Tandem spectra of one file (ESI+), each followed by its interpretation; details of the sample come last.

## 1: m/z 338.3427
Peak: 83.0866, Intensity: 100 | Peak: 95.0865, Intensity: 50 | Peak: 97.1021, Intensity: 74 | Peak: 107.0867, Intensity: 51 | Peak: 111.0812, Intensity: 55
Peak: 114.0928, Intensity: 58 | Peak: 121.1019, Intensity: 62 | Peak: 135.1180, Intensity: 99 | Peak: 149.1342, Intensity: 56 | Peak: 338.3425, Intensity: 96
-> The ion is C22H44NO+. (p = 1.00). Observed at 6.7 min.
Peak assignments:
- 83.0866 C6H11+
- 95.0865 C7H11+
- 97.1021 C7H13+
- 107.0867 C8H11+
- 111.0812 C7H11O+
- 114.0928 C6H12NO+
- 121.1019 C9H13+
- 135.1180 C10H15+
- 149.1342 C11H17+
- 338.3425 C22H44NO+ (precursor)

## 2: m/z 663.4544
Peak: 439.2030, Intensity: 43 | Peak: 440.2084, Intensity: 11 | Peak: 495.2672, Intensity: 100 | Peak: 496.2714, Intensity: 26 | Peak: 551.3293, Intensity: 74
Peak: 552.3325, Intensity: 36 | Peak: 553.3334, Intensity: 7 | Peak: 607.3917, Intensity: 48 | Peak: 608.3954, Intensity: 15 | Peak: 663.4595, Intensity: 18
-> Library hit: Tris(2,4-di-tert-butylphenyl)phosphate; C42H63O4P; [M+H]+; CC(C)(C)c1cc(C(C)(C)C)ccc1OP(=O)(Oc1ccc(C(C)(C)C)cc1C(C)(C)C)Oc1ccc(C(C)(C)C)cc1C(C)(C)C. Observed at 8.3 min.
Peak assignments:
- 495.2672 C30H40O4P+
- 551.3293 C34H48O4P+
- 607.3917 C38H56O4P+ (loss of C4H8)
- 663.4595 C42H64O4P+ (precursor)

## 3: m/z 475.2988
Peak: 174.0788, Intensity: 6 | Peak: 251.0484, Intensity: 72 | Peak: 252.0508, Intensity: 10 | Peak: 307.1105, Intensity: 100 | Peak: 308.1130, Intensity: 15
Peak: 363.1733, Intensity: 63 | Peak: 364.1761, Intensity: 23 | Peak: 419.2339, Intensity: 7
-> C28H44O4P+; most likely C28H43O4P as [M+H]+. No structure assigned. Class: Organic phosphoric acids and derivatives. (p = 0.90). Observed at 5.2 min.
Peak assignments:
- 251.0484 C12H12O4P+
- 307.1105 C16H20O4P+
- 363.1733 C20H28O4P+
Possible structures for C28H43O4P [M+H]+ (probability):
- bis(2,4-ditert-butylphenyl) hydrogen phosphate, CC(C)(C)c1ccc(OP(=O)(O)Oc2ccc(C(C)(C)C)cc2C(C)(C)C)c(C(C)(C)C)c1, p=30%
- bis(2,6-ditert-butylphenyl) hydrogen phosphate, CC(C)(C)c1cccc(C(C)(C)C)c1OP(=O)(O)Oc1c(C(C)(C)C)cccc1C(C)(C)C, p=7%
- CC(C)(C)CC(C)(C)c1ccc(OP(=O)(O)Oc2ccc(C(C)(C)CC(C)(C)C)cc2)cc1, p=4%
- bis(3,5-ditert-butylphenyl) hydrogen phosphate, CC(C)(C)c1cc(OP(=O)(O)Oc2cc(C(C)(C)C)cc(C(C)(C)C)c2)cc(C(C)(C)C)c1, p=3%
- not listed, p=56%

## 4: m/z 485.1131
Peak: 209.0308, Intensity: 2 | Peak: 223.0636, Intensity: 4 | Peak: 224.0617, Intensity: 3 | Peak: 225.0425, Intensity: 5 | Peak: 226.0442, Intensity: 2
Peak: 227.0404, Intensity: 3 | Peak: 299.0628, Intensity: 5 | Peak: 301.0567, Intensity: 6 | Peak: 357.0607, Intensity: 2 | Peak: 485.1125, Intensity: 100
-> The ion is C23H21F3N2NaO3S+. Another ion of the same compound would help confirm this. (p = 0.90). Observed at 5.8 min.
Peak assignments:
- 209.0308 C8H5F3N2Na+
- 485.1125 C23H21F3N2NaO3S+ (precursor)

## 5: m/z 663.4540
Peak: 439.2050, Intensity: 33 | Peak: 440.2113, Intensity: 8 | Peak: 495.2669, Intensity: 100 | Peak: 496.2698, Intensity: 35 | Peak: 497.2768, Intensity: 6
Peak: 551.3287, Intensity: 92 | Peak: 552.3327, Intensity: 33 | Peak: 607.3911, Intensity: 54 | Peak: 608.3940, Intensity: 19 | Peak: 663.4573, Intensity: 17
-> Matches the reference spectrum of Tris(2,4-di-tert-butylphenyl)phosphate. Formula C42H63O4P, ion [M+H]+, structure CC(C)(C)c1ccc(OP(=O)(Oc2ccc(C(C)(C)C)cc2C(C)(C)C)Oc2ccc(C(C)(C)C)cc2C(C)(C)C)c(C(C)(C)C)c1. Observed at 8.2 min.
Peak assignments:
- 439.2050 C26H32O4P+
- 495.2669 C30H40O4P+
- 551.3287 C34H48O4P+
- 607.3911 C38H56O4P+ (loss of C4H8)
- 663.4573 C42H64O4P+ (precursor)

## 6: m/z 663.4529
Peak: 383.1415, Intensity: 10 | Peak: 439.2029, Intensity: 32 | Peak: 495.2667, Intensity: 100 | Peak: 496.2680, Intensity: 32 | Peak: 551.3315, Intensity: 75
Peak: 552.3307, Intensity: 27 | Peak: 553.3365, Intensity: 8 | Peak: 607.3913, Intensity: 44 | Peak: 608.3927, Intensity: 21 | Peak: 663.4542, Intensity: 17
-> Neutral formula C42H63O4P ([M+H]+); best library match Tris(2,4-di-tert-butylphenyl)phosphate, SMILES CC(C)(C)c1ccc(OP(=O)(Oc2ccc(C(C)(C)C)cc2C(C)(C)C)Oc2ccc(C(C)(C)C)cc2C(C)(C)C)c(C(C)(C)C)c1. Observed at 8.3 min.
Peak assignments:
- 383.1415 C22H24O4P+
- 495.2667 C30H40O4P+
- 551.3315 C34H48O4P+
- 607.3913 C38H56O4P+ (loss of C4H8)
- 663.4542 C42H64O4P+ (precursor)

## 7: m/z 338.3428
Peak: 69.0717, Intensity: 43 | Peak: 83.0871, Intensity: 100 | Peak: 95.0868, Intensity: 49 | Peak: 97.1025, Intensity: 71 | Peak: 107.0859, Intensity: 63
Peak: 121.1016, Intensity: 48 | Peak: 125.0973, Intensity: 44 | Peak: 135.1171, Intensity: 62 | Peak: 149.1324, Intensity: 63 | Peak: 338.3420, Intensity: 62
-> The ion is C22H44NO+. (p = 1.00). Observed at 6.8 min.
Peak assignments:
- 83.0871 C6H11+
- 95.0868 C7H11+
- 97.1025 C7H13+
- 107.0859 C8H11+
- 121.1016 C9H13+
- 125.0973 C8H13O+
- 135.1171 C10H15+
- 149.1324 C11H17+
- 338.3420 C22H44NO+ (precursor)

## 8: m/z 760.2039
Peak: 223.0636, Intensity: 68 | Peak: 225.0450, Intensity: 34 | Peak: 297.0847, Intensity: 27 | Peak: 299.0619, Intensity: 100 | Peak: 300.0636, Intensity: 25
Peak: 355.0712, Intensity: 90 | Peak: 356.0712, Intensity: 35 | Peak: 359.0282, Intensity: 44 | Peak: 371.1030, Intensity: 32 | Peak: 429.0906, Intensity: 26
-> Unassigned. Observed at 7.9 min.

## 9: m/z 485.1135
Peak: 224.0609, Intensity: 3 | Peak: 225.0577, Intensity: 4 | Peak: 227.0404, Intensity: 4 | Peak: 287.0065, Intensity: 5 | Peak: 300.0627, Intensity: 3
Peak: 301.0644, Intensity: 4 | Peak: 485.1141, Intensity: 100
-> The ion is C23H21F3N2NaO3S+. Another ion of the same compound would help confirm this. (p = 0.90). Observed at 5.8 min.

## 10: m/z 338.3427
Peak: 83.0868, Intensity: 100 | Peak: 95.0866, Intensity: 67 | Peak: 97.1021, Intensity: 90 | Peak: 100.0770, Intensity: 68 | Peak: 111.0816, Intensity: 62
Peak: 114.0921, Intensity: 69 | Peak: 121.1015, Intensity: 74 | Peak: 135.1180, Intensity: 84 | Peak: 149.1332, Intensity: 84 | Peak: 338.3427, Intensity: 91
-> The ion is C22H44NO+. Class: Fatty Acyls. (p = 1.00). Observed at 6.7 min.
Peak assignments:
- 83.0868 C6H11+
- 95.0866 C7H11+
- 97.1021 C7H13+
- 100.0770 C5H10NO+
- 111.0816 C7H11O+
- 114.0921 C6H12NO+
- 121.1015 C9H13+
- 135.1180 C10H15+
- 149.1332 C11H17+
- 338.3427 C22H44NO+ (precursor)

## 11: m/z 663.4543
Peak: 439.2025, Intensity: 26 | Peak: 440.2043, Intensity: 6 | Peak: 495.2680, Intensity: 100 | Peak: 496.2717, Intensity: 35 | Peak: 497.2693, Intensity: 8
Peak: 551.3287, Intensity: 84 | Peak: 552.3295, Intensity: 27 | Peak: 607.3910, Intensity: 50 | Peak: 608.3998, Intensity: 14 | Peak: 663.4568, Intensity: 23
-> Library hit: Tris(2,4-di-tert-butylphenyl)phosphate; C42H63O4P; [M+H]+; CC(C)(C)c1ccc(OP(=O)(Oc2ccc(C(C)(C)C)cc2C(C)(C)C)Oc2ccc(C(C)(C)C)cc2C(C)(C)C)c(C(C)(C)C)c1. Observed at 8.2 min.
Peak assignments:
- 495.2680 C30H40O4P+
- 551.3287 C34H48O4P+
- 607.3910 C38H56O4P+ (loss of C4H8)
- 608.3998 C38H57O4P+•
- 663.4568 C42H64O4P+ (precursor)

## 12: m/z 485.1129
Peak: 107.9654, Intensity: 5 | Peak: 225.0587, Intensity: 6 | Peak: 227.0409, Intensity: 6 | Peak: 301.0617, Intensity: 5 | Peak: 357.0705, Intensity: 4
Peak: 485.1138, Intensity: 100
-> The ion is C23H21F3N2NaO3S+. Another ion of the same compound would help confirm this. (p = 0.90). Observed at 5.8 min.

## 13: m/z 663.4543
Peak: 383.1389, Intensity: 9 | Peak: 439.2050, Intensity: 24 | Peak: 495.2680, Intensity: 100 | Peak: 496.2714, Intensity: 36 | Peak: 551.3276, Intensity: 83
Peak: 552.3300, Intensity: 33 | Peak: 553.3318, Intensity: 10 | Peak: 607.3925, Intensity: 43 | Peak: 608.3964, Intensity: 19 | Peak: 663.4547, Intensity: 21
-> [M+H]+ of Tris(2,4-di-tert-butylphenyl)phosphate (C42H63O4P); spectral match. CC(C)(C)c1ccc(OP(=O)(Oc2ccc(C(C)(C)C)cc2C(C)(C)C)Oc2ccc(C(C)(C)C)cc2C(C)(C)C)c(C(C)(C)C)c1. Observed at 8.2 min.
Peak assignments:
- 439.2050 C26H32O4P+
- 495.2680 C30H40O4P+
- 607.3925 C38H56O4P+ (loss of C4H8)
- 663.4547 C42H64O4P+ (precursor)

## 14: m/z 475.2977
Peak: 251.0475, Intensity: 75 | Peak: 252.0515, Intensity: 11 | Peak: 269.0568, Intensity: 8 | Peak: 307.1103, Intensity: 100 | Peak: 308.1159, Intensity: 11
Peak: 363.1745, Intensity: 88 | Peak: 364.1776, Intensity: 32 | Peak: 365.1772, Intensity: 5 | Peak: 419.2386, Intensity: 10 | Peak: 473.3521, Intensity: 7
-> C28H44O4P+; most likely C28H43O4P as [M+H]+. No structure assigned. (p = 0.90). Observed at 5.7 min.
Peak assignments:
- 251.0475 C12H12O4P+
- 307.1103 C16H20O4P+
- 363.1745 C20H28O4P+
- 419.2386 C24H36O4P+ (loss of C4H8)
Possible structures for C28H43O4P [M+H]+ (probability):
- bis(2,4-ditert-butylphenyl) hydrogen phosphate, CC(C)(C)c1ccc(OP(=O)(O)Oc2ccc(C(C)(C)C)cc2C(C)(C)C)c(C(C)(C)C)c1, p=30%
- bis(2,6-ditert-butylphenyl) hydrogen phosphate, CC(C)(C)c1cccc(C(C)(C)C)c1OP(=O)(O)Oc1c(C(C)(C)C)cccc1C(C)(C)C, p=7%
- CC(C)(C)CC(C)(C)c1ccc(OP(=O)(O)Oc2ccc(C(C)(C)CC(C)(C)C)cc2)cc1, p=4%
- bis(3,5-ditert-butylphenyl) hydrogen phosphate, CC(C)(C)c1cc(OP(=O)(O)Oc2cc(C(C)(C)C)cc(C(C)(C)C)c2)cc(C(C)(C)C)c1, p=3%
- not listed, p=56%

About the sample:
Instrument: impact HD
This injection: run type: standard
Project: Mixture of 33 substrates commonly found in diet - Stability test
